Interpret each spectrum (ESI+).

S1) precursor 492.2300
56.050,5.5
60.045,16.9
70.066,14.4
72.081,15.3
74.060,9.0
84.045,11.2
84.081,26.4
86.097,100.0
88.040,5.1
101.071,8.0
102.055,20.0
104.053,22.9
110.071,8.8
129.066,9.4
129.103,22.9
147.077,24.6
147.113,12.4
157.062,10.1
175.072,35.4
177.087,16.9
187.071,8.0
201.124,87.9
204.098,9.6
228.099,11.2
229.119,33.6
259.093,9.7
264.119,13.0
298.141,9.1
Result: C19H34N5O10+; most likely C19H33N5O10 as [M+H]+. No structure assigned. Class: Polypeptides. Retention time: 35 s.
Chance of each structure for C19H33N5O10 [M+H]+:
  CC(C)CC(NC(=O)C(N)CC(=O)O)C(=O)NC(CO)C(=O)NC(CO)C(=O)NC(C)C(=O)O (in silico) 0.14
  something else 0.86
Annotated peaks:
  298.141 C13H20N3O5+
  264.119 C9H18N3O6+
  259.093 C10H15N2O6+
  229.119 C10H17N2O4+
  228.099 C9H14N3O4+
  204.098 C7H14N3O4+
  201.124 C9H17N2O3+
  187.071 C7H11N2O4+
  177.087 C6H13N2O4+
  175.072 C6H11N2O4+
  157.062 C6H9N2O3+
  147.113 C6H15N2O2+
  147.077 C5H11N2O3+
  129.103 C6H13N2O+
  129.066 C5H9N2O2+
  110.071 C5H8N3+
  102.055 C4H8NO2+
  101.071 C4H9N2O+
  88.040 C3H6NO2+
  86.097 C5H12N+
  84.081 C5H10N+
  84.045 C4H6NO+
  74.060 C3H8NO+
  72.081 C4H10N+
  70.066 C4H8N+
  60.045 C2H6NO+
  56.050 C3H6N+

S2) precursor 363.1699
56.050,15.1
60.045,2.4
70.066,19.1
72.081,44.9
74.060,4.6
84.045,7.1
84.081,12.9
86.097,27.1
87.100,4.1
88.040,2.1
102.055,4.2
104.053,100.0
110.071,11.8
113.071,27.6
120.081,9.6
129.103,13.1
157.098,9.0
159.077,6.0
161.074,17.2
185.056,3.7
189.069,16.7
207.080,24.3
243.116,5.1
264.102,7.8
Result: C14H27N4O5S+; most likely C14H26N4O5S as [M+H]+. No structure assigned. Class: Polypeptides. Retention time: 37 s.
Chance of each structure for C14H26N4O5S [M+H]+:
  CSCCC(NC(=O)CNC(=O)C(N)C(C)C)C(=O)NCC(=O)O (in silico) 0.11
  something else 0.89
Annotated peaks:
  264.102 C9H18N3O4S+
  243.116 C11H19N2O2S+
  207.080 C7H15N2O3S+
  189.069 C7H13N2O2S+
  161.074 C6H13N2OS+
  159.077 C6H11N2O3+
  157.098 C7H13N2O2+
  129.103 C6H13N2O+
  120.081 C8H10N+
  113.071 C5H9N2O+
  110.071 C5H8N3+
  104.053 C4H10NS+
  102.055 C4H8NO2+
  86.097 C5H12N+
  84.081 C5H10N+
  84.045 C4H6NO+
  74.060 C3H8NO+
  72.081 C4H10N+
  70.066 C4H8N+
  56.050 C3H6N+

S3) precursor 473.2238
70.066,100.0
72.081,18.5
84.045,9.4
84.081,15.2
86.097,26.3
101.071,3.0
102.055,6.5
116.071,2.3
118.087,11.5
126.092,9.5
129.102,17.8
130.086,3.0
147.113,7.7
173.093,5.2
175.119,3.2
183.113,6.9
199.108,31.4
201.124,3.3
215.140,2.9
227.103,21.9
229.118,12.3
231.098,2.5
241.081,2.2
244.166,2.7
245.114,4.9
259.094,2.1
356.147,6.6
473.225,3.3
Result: C20H33N4O9+; most likely C20H32N4O9 as [M+H]+. No structure assigned. Retention time: 38 s.
Chance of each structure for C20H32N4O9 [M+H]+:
  CC(C)C(NC(=O)C(CCC(=O)O)NC(=O)C(CCC(=O)O)NC(=O)C1CCCN1)C(=O)O (in silico) 0.12
  something else 0.88
Annotated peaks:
  473.225 C20H33N4O9+ precursor
  356.147 C15H22N3O7+
  245.114 C10H17N2O5+
  229.118 C10H17N2O4+
  227.103 C10H15N2O4+
  199.108 C9H15N2O3+
  183.113 C9H15N2O2+
  173.093 C7H13N2O3+
  147.113 C6H15N2O2+
  129.102 C6H13N2O+
  126.092 C7H12NO+
  118.087 C5H12NO2+
  102.055 C4H8NO2+
  86.097 C5H12N+
  84.081 C5H10N+
  84.045 C4H6NO+
  72.081 C4H10N+
  70.066 C4H8N+

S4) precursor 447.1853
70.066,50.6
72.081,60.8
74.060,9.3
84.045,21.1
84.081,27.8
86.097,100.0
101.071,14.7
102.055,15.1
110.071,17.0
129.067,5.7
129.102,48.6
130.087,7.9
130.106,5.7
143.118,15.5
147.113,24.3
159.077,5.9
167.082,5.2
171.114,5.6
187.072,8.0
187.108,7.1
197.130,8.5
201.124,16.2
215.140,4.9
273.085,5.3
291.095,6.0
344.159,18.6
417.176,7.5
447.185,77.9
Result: C19H28N4NaO7+; most likely C19H28N4O7 as [M+Na]+. No structure assigned. Class: Polypeptides. Another ion of the same compound would help confirm this. Retention time: 43 s.
Annotated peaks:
  447.185 C19H28N4NaO7+ precursor
  417.176 C18H26N4NaO6+
  273.085 C12H14N2NaO4+
  187.108 C8H15N2O3+
  187.072 C7H11N2O4+
  171.114 C8H15N2O2+
  167.082 C8H11N2O2+
  159.077 C6H11N2O3+
  147.113 C6H15N2O2+
  143.118 C7H15N2O+
  130.087 C6H12NO2+
  129.102 C6H13N2O+
  129.067 C5H9N2O2+
  110.071 C5H8N3+
  102.055 C4H8NO2+
  101.071 C4H9N2O+
  86.097 C5H12N+
  84.081 C5H10N+
  84.045 C4H6NO+
  74.060 C3H8NO+
  72.081 C4H10N+
  70.066 C4H8N+

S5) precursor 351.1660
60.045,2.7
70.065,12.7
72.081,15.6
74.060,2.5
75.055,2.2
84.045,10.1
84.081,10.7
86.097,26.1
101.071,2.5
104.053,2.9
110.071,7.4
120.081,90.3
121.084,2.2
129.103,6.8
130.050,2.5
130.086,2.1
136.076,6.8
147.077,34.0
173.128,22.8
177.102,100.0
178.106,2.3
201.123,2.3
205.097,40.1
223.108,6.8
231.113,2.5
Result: C16H23N4O5+; most likely C16H22N4O5 as [M+H]+. No structure assigned. Retention time: 50 s.
Chance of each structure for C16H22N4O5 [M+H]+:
  Gly-Phe-Gln, NCC(=O)NC(Cc1ccccc1)C(=O)NC(CCC(N)=O)C(=O)O 0.47
  something else 0.53
Annotated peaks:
  223.108 C11H15N2O3+
  205.097 C11H13N2O2+
  177.102 C10H13N2O+
  173.128 C8H17N2O2+
  147.077 C5H11N2O3+
  136.076 C8H10NO+
  129.103 C6H13N2O+
  120.081 C8H10N+
  110.071 C5H8N3+
  86.097 C5H12N+
  84.081 C5H10N+
  84.045 C4H6NO+
  72.081 C4H10N+
  70.065 C4H8N+

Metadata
Sample origin: Mus musculus
MS platform: Q Exactive
This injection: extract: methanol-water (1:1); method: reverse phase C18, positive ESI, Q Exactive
Project: ABX 3D Mouse Plates 1-16
